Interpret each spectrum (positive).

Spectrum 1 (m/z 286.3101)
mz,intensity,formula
57.0698,100,C4H9+
71.0855,37,C5H11+
43.0535,36,C3H7+
85.1007,24,C6H13+
286.3102,14,precursor
Assignment: Composition C18H40NO+; not identified further. Confidence 1.00. Eluted at 286 s.

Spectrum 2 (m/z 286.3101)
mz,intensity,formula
43.0536,100,C3H7+
57.0697,82,C4H9+
41.0384,19,C3H5+
71.0859,11,C5H11+
Assignment: Composition C18H40NO+; not identified further. Confidence 0.93. Eluted at 286 s.

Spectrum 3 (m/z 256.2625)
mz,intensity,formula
256.2630,100,precursor
57.0696,56,C4H9+
144.1377,55,C8H18NO+
238.2533,34,C16H32N+ (loss of H2O)
43.0535,33,C3H7+
130.1591,29,C8H20N+
109.1015,28,C8H13+
69.0698,26,C5H9+
71.0853,22,C5H11+
67.0541,19,C5H7+
43.0170,15,C2H3O+
71.0484,10,C4H7O+
55.0539,6,C4H7+
140.1434,6,C9H18N+
41.0385,5,C3H5+
46.0283,4,CH4NO+
81.0680,4,
168.1730,3,
126.1287,3,
84.0803,3,C5H10N+
98.0968,2,C6H12N+
53.0392,2,C4H5+
Assignment: Ion C16H34NO+, likely [M+H]+ of C16H33NO; structure open. Confidence 0.96. Eluted at 287 s.

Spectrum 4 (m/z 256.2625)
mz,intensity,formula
43.0534,100,C3H7+
55.0539,57,C4H7+
57.0697,40,C4H9+
41.0384,37,C3H5+
43.0171,19,C2H3O+
44.0498,14,C2H6N+
67.0538,11,C5H7+
81.0692,10,C6H9+
71.0860,9,C5H11+
56.0497,9,C3H6N+
70.0642,7,C4H8N+
58.9417,6,
72.0440,5,C3H6NO+
69.0697,5,C5H9+
105.0709,5,
46.0283,4,CH4NO+
65.0375,4,C5H5+
Assignment: Ion C16H34NO+, likely [M+H]+ of C16H33NO; structure open. Confidence 0.98. Eluted at 287 s.

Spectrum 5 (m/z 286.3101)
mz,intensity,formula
43.0535,100,C3H7+
57.0697,90,C4H9+
41.0385,16,C3H5+
71.0860,7,C5H11+
55.0539,4,C4H7+
Assignment: Composition C18H40NO+; not identified further. Confidence 0.93. Eluted at 288 s.

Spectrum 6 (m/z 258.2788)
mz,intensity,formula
57.0697,100,C4H9+
43.0535,45,C3H7+
71.0852,28,C5H11+
85.1005,15,C6H13+
258.2798,8,precursor
Assignment: Composition C16H36NO+; not identified further. Confidence 0.99. Eluted at 289 s.

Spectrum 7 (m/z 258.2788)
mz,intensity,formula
43.0535,100,C3H7+
57.0697,88,C4H9+
41.0384,43,C3H5+
71.0850,4,C5H11+
Assignment: Composition C16H36NO+; not identified further. Confidence 0.96. Eluted at 289 s.

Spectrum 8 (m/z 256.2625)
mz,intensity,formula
43.0535,100,C3H7+
57.0696,91,C4H9+
41.0383,67,C3H5+
55.0538,43,C4H7+
71.0484,27,C4H7O+
67.0543,25,C5H7+
69.0697,23,C5H9+
43.0171,23,C2H3O+
71.0862,22,C5H11+
79.0548,14,C6H7+
163.9288,12,
83.0844,11,C6H11+
107.0826,10,
93.0706,9,C7H9+
42.0343,9,C2H4N+
133.0615,8,
91.0511,8,
46.0283,7,CH4NO+
56.0486,7,C3H6N+
53.0390,5,C4H5+
Assignment: Composition C16H34NO+; not identified further. Confidence 1.00. Eluted at 289 s.

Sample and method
Organism: Phaeobacter piscinae
MS platform: 6540 Q-TOF LC/MS
Study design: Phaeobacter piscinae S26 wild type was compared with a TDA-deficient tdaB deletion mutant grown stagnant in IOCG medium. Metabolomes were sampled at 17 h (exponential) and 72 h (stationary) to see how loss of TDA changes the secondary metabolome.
Time: 17 h
Genome: PRJNA266107
Strain: S26
Title: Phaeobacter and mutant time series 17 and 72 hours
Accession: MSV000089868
